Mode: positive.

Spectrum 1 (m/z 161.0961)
x=161.0962 y=100 C11H13O+ precursor / x=143.0856 y=15 C11H11+ (H2O lost) / x=133.1011 y=50 C10H13+ (CO lost) / x=131.0856 y=5 C10H11+ (CH2O lost) / x=128.0617 y=10 C10H8+• / x=119.0856 y=89 C9H11+ (C2H2O lost) / x=117.0699 y=60 C9H9+ (C2H4O lost) / x=105.0699 y=39 C8H9+ (C3H4O lost) / x=102.9707 y=7 / x=91.0543 y=100 C7H7+ (C4H6O lost) /
x=84.9598 y=34 / x=67.0547 y=9 C5H7+ (C6H6O lost)
What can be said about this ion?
Ion formula C11H13O+; adduct and structure open. Retention 2.8 min.

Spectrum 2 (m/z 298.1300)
x=257.0896 y=70 C11H15NO6+• / x=253.1263 y=4 / x=252.1233 y=36 C13H18NO4+ (CH2O2 lost) / x=167.0340 y=100 C8H7O4+ / x=157.0496 y=10 C7H9O4+ / x=139.0392 y=21 C7H7O3+ / x=111.0439 y=9 C6H7O2+ / x=89.0421 y=9 / x=86.0965 y=37 C5H12N+ / x=84.0810 y=4 C5H10N+
What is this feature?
Ion C14H20NO6+, likely [M+H]+ of C14H19NO6; structure open. Class: Carboxylic acids and derivatives. Retention 2.9 min.

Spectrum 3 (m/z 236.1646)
x=236.1648 y=100 C14H22NO2+ precursor / x=191.1176 y=7 / x=136.1122 y=61 C9H14N+ / x=122.9575 y=6 / x=101.0599 y=10 C5H9O2+ / x=95.8806 y=5 / x=89.0549 y=6 / x=84.0808 y=7 C5H10N+ / x=83.0498 y=7 C5H7O+ / x=55.0546 y=10 C4H7+
What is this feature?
Ion formula C14H22NO2+; adduct and structure open. Retention 2.5 min.

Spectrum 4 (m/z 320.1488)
x=320.1493 y=100 C17H22NO5+ precursor / x=232.1143 y=4 / x=220.0972 y=33 C12H14NO3+ / x=202.0862 y=46 C12H12NO2+ / x=195.7681 y=4 / x=136.0394 y=5 C7H6NO2+ / x=101.0599 y=19 C5H9O2+ / x=84.0810 y=5 C5H10N+ / x=55.0547 y=22 C4H7+
Annotation?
Tentative composition C17H22NO5+. Retention 2.0 min.

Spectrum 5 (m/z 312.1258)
x=312.1239 y=7 C15H22NO4S+ precursor / x=294.1162 y=19 C15H20NO3S+ (H2O lost) / x=266.1210 y=9 C14H20NO2S+ (CH2O2 lost) / x=248.9014 y=14 / x=192.9116 y=5 / x=167.0526 y=81 C9H11OS+ / x=149.0600 y=20 C9H9O2+ / x=112.0757 y=100 C6H10NO+ / x=84.0809 y=24 C5H10N+
What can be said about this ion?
Ion formula C15H22NO4S+; adduct and structure open. Retention 3.0 min.

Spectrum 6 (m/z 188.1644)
x=188.1645 y=100 C10H22NO2+ precursor / x=174.1037 y=4 / x=146.0602 y=30 / x=118.0645 y=3 / x=101.0596 y=32 C5H9O2+ (C5H13N lost) / x=100.0757 y=24 C5H10NO+ (C5H12O lost) / x=88.1122 y=14 C5H14N+ / x=88.0216 y=13 / x=63.0863 y=3 / x=55.0547 y=13 C4H7+ /
x=52.0340 y=3
Identity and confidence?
Ion C10H22NO2+, likely [M+H]+ of C10H21NO2; structure open. Retention 1.3 min.

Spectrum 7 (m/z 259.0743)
x=241.0636 y=29 C10H13N2O3S+ (H2O lost) / x=232.0720 y=15 / x=170.0274 y=15 C7H8NO2S+ (C3H7NO2 lost) / x=142.0324 y=100 C6H8NOS+ / x=127.0864 y=4 C6H11N2O+ / x=114.0375 y=8 C5H8NS+
Best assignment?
Ion C10H15N2O4S+, likely [M+H]+ of C10H14N2O4S; structure open. Class: Carboxylic acids and derivatives. Retention 1.2 min.

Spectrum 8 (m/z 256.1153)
x=256.1158 y=100 C10H19NNaO5+ precursor / x=232.9283 y=24 / x=216.0333 y=7 / x=181.0896 y=6 / x=140.0685 y=36 C5H11NNaO2+ / x=111.0805 y=9 C7H11O+ / x=84.9599 y=16 / x=84.0807 y=10 C5H10N+
Which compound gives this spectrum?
Ion C10H19NNaO5+, likely [M+Na]+ of C10H19NO5; structure open. Another ion of the same compound would help confirm this. Retention 1.8 min.

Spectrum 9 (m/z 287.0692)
x=287.0691 y=40 C11H15N2O5S+ precursor / x=259.0744 y=39 C10H15N2O4S+ (CO lost) / x=241.0654 y=21 C10H13N2O3S+ (CH2O2 lost) / x=229.0647 y=6 C9H13N2O3S+ (C2H2O2 lost) / x=213.0701 y=5 C9H13N2O2S+ (C2H2O3 lost) / x=184.0427 y=100 C8H10NO2S+ / x=156.0479 y=6 C7H10NOS+ / x=140.0708 y=6 C7H10NO2+ / x=138.0370 y=26 C7H8NS+ / x=128.0706 y=5 C6H10NO2+ /
x=126.0549 y=12 C6H8NO2+ / x=110.0602 y=6 C6H8NO+ / x=100.0756 y=6 C5H10NO+ / x=98.0600 y=12 C5H8NO+ / x=84.0809 y=17 C5H10N+ / x=81.0337 y=6 C5H5O+ / x=70.0653 y=5 C4H8N+
Identity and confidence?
Ion formula C11H15N2O5S+; adduct and structure open. Retention 0.6 min.

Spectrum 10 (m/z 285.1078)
x=197.1286 y=29 C10H17N2O2+ (C2O4 lost) / x=141.0042 y=5 / x=134.0965 y=100 C9H12N+ / x=130.0867 y=8 C6H12NO2+ / x=100.0755 y=9 C5H10NO+ / x=84.0810 y=30 C5H10N+ / x=70.0654 y=5 C4H8N+
Annotation?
C12H17N2O6+ fits the precursor and fragments; [M+H]+ of C12H16N2O6. Structure not assigned. Retention 1.9 min.

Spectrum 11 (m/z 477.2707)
x=263.1387 y=64 C14H19N2O3+ / x=215.1392 y=54 C10H19N2O3+ / x=188.1470 y=4 / x=187.1441 y=100 C9H19N2O2+ / x=142.1231 y=4 C8H16NO+ / x=120.0809 y=70 C8H10N+ / x=116.0707 y=80 C5H10NO2+ / x=101.0714 y=9 C4H9N2O+ / x=86.0967 y=12 C5H12N+ / x=70.0656 y=9 C4H8N+
Best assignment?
Ion C24H37N4O6+, likely [M+H]+ of C24H36N4O6; structure open. Retention 3.1 min.
Chance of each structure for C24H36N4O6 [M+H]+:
  CCC(C)C(NC(=O)C(N)C(C)O)C(=O)NC(Cc1ccccc1)C(=O)N1CCCC1C(=O)O (in silico) (0.19)
  CC(C)CC(NC(=O)C(N)C(C)O)C(=O)NC(Cc1ccccc1)C(=O)N1CCCC1C(=O)O (in silico) (0.03)
  not listed (0.78)

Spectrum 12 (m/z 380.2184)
x=333.1781 y=4 / x=332.1753 y=10 / x=215.1400 y=12 C10H19N2O3+ / x=188.1472 y=5 / x=187.1442 y=100 C9H19N2O2+ / x=101.0709 y=17 C4H9N2O+ / x=86.0965 y=18 C5H12N+ / x=84.0811 y=5 C5H10N+ / x=74.0604 y=11 C3H8NO+
Annotation?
Ion C19H30N3O5+, likely [M+H]+ of C19H29N3O5; structure open. Class: Polypeptides. Retention 2.9 min.
Chance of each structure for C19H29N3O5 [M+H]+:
  Thr-Ile-Phe, CCC(C)C(NC(=O)C(N)C(C)O)C(=O)NC(Cc1ccccc1)C(=O)O (0.44)
  Thr-Leu-Phe, CC(C)CC(NC(=O)C(N)C(C)O)C(=O)NC(Cc1ccccc1)C(=O)O (0.07)
  not listed (0.49)

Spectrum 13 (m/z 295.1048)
x=295.1053 y=100 C15H16N2NaO3+ precursor / x=259.1444 y=8 / x=215.1547 y=4 / x=195.0916 y=32 C13H11N2+ / x=194.1504 y=2 / x=178.0864 y=3 C10H12NO2+ / x=167.0525 y=3 / x=112.0759 y=3 C6H10NO+ / x=101.0597 y=10 C5H9O2+ / x=90.9766 y=2 /
x=89.0424 y=3 / x=84.0809 y=4 C5H10N+ / x=83.0492 y=2 C5H7O+ / x=70.9114 y=2 / x=55.0547 y=3 C4H7+
Identity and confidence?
Ion formula C15H16N2NaO3+; adduct and structure open. Another ion of the same compound would help confirm this. Retention 3.1 min.

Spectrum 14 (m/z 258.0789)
x=258.0792 y=23 C11H16NO4S+ precursor / x=240.9394 y=4 / x=216.0691 y=100 C9H14NO3S+ (C2H2O lost) / x=212.0738 y=5 C10H14NO2S+ (CH2O2 lost) / x=168.0659 y=4 C8H10NO3+ (C3H6OS lost) / x=164.0708 y=9 C9H10NO2+ (C2H6O2S lost) / x=133.0318 y=51 C5H9O2S+ / x=122.0605 y=28 C7H8NO+ / x=61.0111 y=4 C2H5S+
Annotation?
Ion C11H16NO4S+; neutral C11H15NO4S, RDBE 5; structure open. Retention 3.1 min.

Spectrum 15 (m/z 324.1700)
x=324.1709 y=100 C19H22N3O2+ precursor / x=252.0073 y=4 / x=195.1130 y=17 C10H15N2O2+ / x=193.0982 y=4 C10H13N2O2+ / x=177.1025 y=4 C10H13N2O+ / x=146.0608 y=4 C9H8NO+ / x=137.1070 y=28 C8H13N2+ / x=84.0812 y=7 C5H10N+
Which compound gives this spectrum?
Ion formula C19H22N3O2+; adduct and structure open. Retention 3.1 min.

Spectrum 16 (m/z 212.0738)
x=212.0742 y=100 C10H14NO2S+ precursor / x=178.0864 y=20 C10H12NO2+ (H2S lost) / x=166.1226 y=4 / x=166.0685 y=32 C9H12NS+ (CH2O2 lost) / x=164.0708 y=66 C9H10NO2+ (CH4S lost) / x=134.0965 y=21 C9H12N+ (CH2O2S lost) / x=128.9508 y=4 / x=120.0809 y=42 C8H10N+ (C2H4O2S lost) / x=108.0808 y=8 C7H10N+ / x=100.0541 y=3 /
x=94.0654 y=17 C6H8N+ / x=93.0698 y=4 C7H9+ / x=88.9526 y=5 / x=70.0655 y=5 C4H8N+
Identity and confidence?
Tentative composition C10H14NO2S+. Retention 3.0 min.

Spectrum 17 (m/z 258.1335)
x=258.1347 y=18 C12H20NO5+ precursor / x=240.1229 y=38 C12H18NO4+ (H2O lost) / x=212.1293 y=5 C11H18NO3+ (CH2O2 lost) / x=194.1176 y=100 C11H16NO2+ (CH2O2 + H2O lost) / x=184.0606 y=22 C8H10NO4+ (C4H10O lost) / x=140.0699 y=6 C7H10NO2+ / x=138.0552 y=28 C7H8NO2+ / x=126.0552 y=15 C6H8NO2+ / x=112.0759 y=7 C6H10NO+ / x=111.0445 y=5 C6H7O2+ /
x=110.0599 y=6 C6H8NO+ / x=107.0492 y=6 C7H7O+ / x=103.0545 y=4 C8H7+ / x=86.0965 y=6 C5H12N+ / x=84.0809 y=5 C5H10N+
Which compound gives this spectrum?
Tentative composition C12H20NO5+. Another ion of the same compound would help confirm this. Retention 2.5 min.

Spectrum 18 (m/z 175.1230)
x=175.1231 y=100 C11H15N2+ precursor / x=158.0965 y=14 C11H12N+ (NH3 lost) / x=148.1121 y=25 C10H14N+ (HCN lost) / x=134.0968 y=2 C9H12N+ (C2H3N lost) / x=132.0809 y=1 C9H10N+ (C2H5N lost) / x=119.0734 y=2 / x=94.0651 y=6 C6H8N+ (C5H7N lost) / x=70.0655 y=1 C4H8N+
Best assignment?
Ion C11H15N2+, likely [M+H]+ of C11H14N2; structure open. Retention 0.7 min.

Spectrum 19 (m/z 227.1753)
x=227.1753 y=100 C12H23N2O2+ precursor / x=209.1652 y=22 C12H21N2O+ (H2O lost) / x=133.0320 y=22 / x=126.0551 y=13 C6H8NO2+ / x=114.0912 y=12 C6H12NO+ / x=113.1074 y=3 C6H13N2+ / x=101.0601 y=6 C5H9O2+ / x=96.0808 y=27 C6H10N+ / x=84.0810 y=4 C5H10N+ / x=82.0652 y=6 C5H8N+ /
x=70.0657 y=3 C4H8N+ / x=55.0547 y=4 C4H7+
Best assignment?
Ion formula C12H23N2O2+; adduct and structure open. Retention 0.9 min.

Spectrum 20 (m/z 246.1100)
x=246.1130 y=25 C14H16NO3+ precursor / x=226.8107 y=5 / x=201.1234 y=16 / x=182.1176 y=4 / x=132.1022 y=5 / x=126.0550 y=44 C6H8NO2+ / x=121.0648 y=100 C8H9O+ / x=116.0708 y=6 C5H10NO2+ / x=112.0868 y=8 / x=108.0444 y=7 C6H6NO+ /
x=100.0759 y=14 C5H10NO+ / x=86.0966 y=28 / x=84.0809 y=7 C5H10N+ / x=72.0812 y=4 C4H10N+ / x=70.0655 y=15 C4H8N+ / x=70.0290 y=5 C3H4NO+
What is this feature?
Ion formula C14H16NO3+; adduct and structure open. Retention 0.7 min.

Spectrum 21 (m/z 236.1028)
x=236.1034 y=100 C11H14N3O3+ precursor / x=219.0949 y=5 / x=218.0928 y=83 C11H12N3O2+ (H2O lost) / x=150.0663 y=10 C7H8N3O+ (C4H6O2 lost) / x=137.1074 y=33 C8H13N2+ (C3HNO3 lost) / x=101.0597 y=9 C5H9O2+ / x=87.0442 y=3 C4H7O2+ / x=55.0547 y=5 C4H7+
What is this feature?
Ion C11H14N3O3+, likely [M+H]+ of C11H13N3O3; structure open. Retention 0.9 min.
Chance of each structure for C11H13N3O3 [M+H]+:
  4-[(2-oxo-1,3-dihydrobenzimidazol-5-yl)amino]butanoic acid, O=C(O)CCCNc1ccc2[nH]c(=O)[nH]c2c1 (0.37)
  not listed (0.63)

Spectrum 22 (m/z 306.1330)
x=306.1321 y=100 C16H20NO5+ precursor / x=206.0813 y=26 C11H12NO3+ / x=188.0704 y=40 C11H10NO2+ / x=165.9340 y=7 / x=150.0882 y=6 / x=101.0598 y=23 C5H9O2+ / x=100.0759 y=11 C5H10NO+ / x=84.0810 y=7 C5H10N+ / x=55.0549 y=25 C4H7+
Identity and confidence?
Tentative composition C16H20NO5+. Retention 1.2 min.

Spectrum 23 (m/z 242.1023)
x=242.1040 y=5 C11H16NO5+ precursor / x=207.0652 y=16 C11H11O4+ (H2O + NH3 lost) / x=189.0548 y=100 C11H9O3+ (2 H2O + NH3 lost) / x=179.0701 y=8 C10H11O3+ (CH5NO2 lost) / x=161.0600 y=48 C10H9O2+ (CH7NO3 lost) / x=84.0809 y=8
Which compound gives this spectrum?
Ion formula C11H16NO5+; adduct and structure open. Retention 2.4 min.

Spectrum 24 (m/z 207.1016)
x=207.1014 y=35 C12H15O3+ precursor / x=189.0904 y=21 C12H13O2+ (H2O lost) / x=179.1068 y=24 C11H15O2+ (CO lost) / x=163.1118 y=18 C11H15O+ (CO2 lost) / x=161.0962 y=100 C11H13O+ (CH2O2 lost) / x=147.0803 y=15 C10H11O+ (C2H4O2 lost) / x=143.9970 y=28 / x=143.0859 y=16 C11H11+ (CH2O2 + H2O lost) / x=133.1010 y=33 C10H13+ (C2H2O3 lost) / x=125.9860 y=15 /
x=125.0597 y=21 C7H9O2+ (C5H6O lost) / x=119.0855 y=70 C9H11+ (C3H4O3 lost) / x=117.0699 y=17 C9H9+ (C3H6O3 lost) / x=105.0701 y=24 C8H9+ / x=102.9700 y=12 / x=91.0543 y=27 C7H7+ / x=84.9598 y=84 / x=79.0544 y=8 C6H7+
Annotation?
Ion formula C12H15O3+; adduct and structure open. Retention 2.8 min.
Chance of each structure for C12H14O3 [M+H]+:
  4-methyl-2-oxatricyclo[6.3.1.04,12]dodec-7-ene-3,9-dione, CC12CCC=C3C(=O)CCC(OC1=O)C32 (0.08)
  3a,4,5,6,9,10-hexahydro-1H-benzo[d][1]benzofuran-2,8-dione, O=C1C=C2CCCC3OC(=O)CC23CC1 (0.08)
  CC12CCC(=O)C1C1(C=CC(=O)O1)CC2 (0.06)
  not listed (0.78)

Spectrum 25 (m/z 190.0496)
x=190.0500 y=100 C10H8NO3+ precursor / x=167.9765 y=10 / x=162.0551 y=27 C9H8NO2+ (CO lost) / x=149.0234 y=22 C8H5O3+ (C2H3N lost) / x=148.0872 y=5 / x=146.1546 y=5 / x=86.9038 y=5
What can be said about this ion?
Ion formula C10H8NO3+; adduct and structure open. Retention 1.6 min.

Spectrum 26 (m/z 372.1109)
x=331.3206 y=7 / x=214.1084 y=9 C10H16NO4+ / x=205.0497 y=25 C11H9O4+ / x=195.0653 y=75 C10H11O4+ / x=177.0549 y=33 C10H9O3+ / x=174.1140 y=6 / x=150.0585 y=100 C5H12NO2S+ / x=133.0319 y=53 C5H9O2S+ / x=116.0708 y=11 C5H10NO2+ / x=104.0529 y=92 C4H10NS+ /
x=84.0812 y=7 C5H10N+ / x=70.0656 y=6 C4H8N+ / x=56.0500 y=15 C3H6N+
Identity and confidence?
Ion C16H22NO7S+, likely [M+H]+ of C16H21NO7S; structure open. Class: Carboxylic acids and derivatives. Retention 2.9 min.

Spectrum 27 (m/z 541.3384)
x=541.3387 y=55 C30H45N4O5+ precursor / x=377.2547 y=11 C20H33N4O3+ / x=362.2460 y=6 / x=319.2017 y=5 C18H27N2O3+ / x=303.1718 y=4 C17H23N2O3+ / x=277.1902 y=5 C16H25N2O2+ / x=248.1279 y=17 C14H18NO3+ / x=247.1434 y=5 C14H19N2O2+ / x=206.1175 y=6 C12H16NO2+ / x=192.0738 y=4 /
x=191.0703 y=100 C11H11O3+ / x=155.1180 y=5 C8H15N2O+ / x=151.0756 y=9 C9H11O2+ / x=129.1386 y=27 C7H17N2+ / x=112.1121 y=32 C7H14N+ / x=98.0965 y=6 C6H12N+ / x=84.0810 y=9 C5H10N+
What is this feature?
Ion C30H45N4O5+, likely [M+H]+ of C30H44N4O5; structure open. Retention 2.5 min.

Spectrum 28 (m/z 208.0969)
x=208.0971 y=19 C11H14NO3+ precursor / x=180.1020 y=48 C10H14NO2+ (CO lost) / x=162.0914 y=21 C10H12NO+ (CH2O2 lost) / x=150.0915 y=21 C9H12NO+ (C2H2O2 lost) / x=148.0758 y=16 C9H10NO+ (C2H4O2 lost) / x=143.9970 y=17 / x=134.0966 y=7 C9H12N+ (C2H2O3 lost) / x=125.9862 y=7 / x=122.0601 y=38 C7H8NO+ (C4H6O2 lost) / x=120.0808 y=48 C8H10N+ (C3H4O3 lost) /
x=108.0445 y=100 C6H6NO+ / x=101.0598 y=64 C5H9O2+ / x=94.0652 y=7 C6H8N+ / x=84.9598 y=43 / x=83.0494 y=17 C5H7O+ / x=80.0497 y=23 C5H6N+ / x=59.0497 y=7 C3H7O+ / x=55.0548 y=40 C4H7+
Best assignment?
Ion formula C11H14NO3+; adduct and structure open. Retention 2.6 min.
Chance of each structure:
  5-[2-formyl-5-(hydroxymethyl)pyrrol-1-yl]pentanoic acid, O=Cc1ccc(CO)n1CCCCC(=O)O as [M+H-H2O]+ (in silico) (0.06)
  CC(C)C1C(=O)OCc2ccc(C=O)n21 as [M+H]+ (0.06)
  CC(CC(=O)O)Cn1c(C=O)ccc1CO as [M+H-H2O]+ (in silico) (0.03)
  not listed (0.85)

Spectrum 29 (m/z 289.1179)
x=272.0919 y=52 C15H14NO4+ (NH3 lost) / x=266.0342 y=14 / x=226.0865 y=12 C14H12NO2+ (CH5NO2 lost) / x=216.1022 y=100 C13H14NO2+ (C2H3NO2 lost) / x=210.0915 y=10 C14H12NO+ (CH5NO3 lost) / x=189.1029 y=34 C11H13N2O+ / x=188.0708 y=30 C11H10NO2+ / x=182.0966 y=10 C13H12N+ / x=180.0808 y=24 C13H10N+ / x=170.0965 y=58 C12H12N+ /
x=146.0600 y=7 C9H8NO+ / x=140.0705 y=9 C7H10NO2+ / x=130.1228 y=10 / x=130.0658 y=7 C9H8N+ / x=101.0597 y=25 C5H9O2+ / x=90.9769 y=13 / x=84.0810 y=16 C5H10N+ / x=55.0549 y=10 C4H7+
Annotation?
Ion formula C15H17N2O4+; adduct and structure open. Retention 2.3 min.

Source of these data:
Source: Rattus norvegicus
Acquired on: Q Exactive
Preparation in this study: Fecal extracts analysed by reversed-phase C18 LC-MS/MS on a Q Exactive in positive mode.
Study design: Fecal metabolomics of rats on a control or prebiotic diet, housed under normal light-dark cycles (NLD) or chronic disruption of rhythms (CDR), with sleep disruption (SD) or home cage (HC) conditions. The study asks how diet and circadian disruption change the gut metabolome.
This injection: material: feces; treatment: control diet
Data set: ONR Primary - Rat - fecal
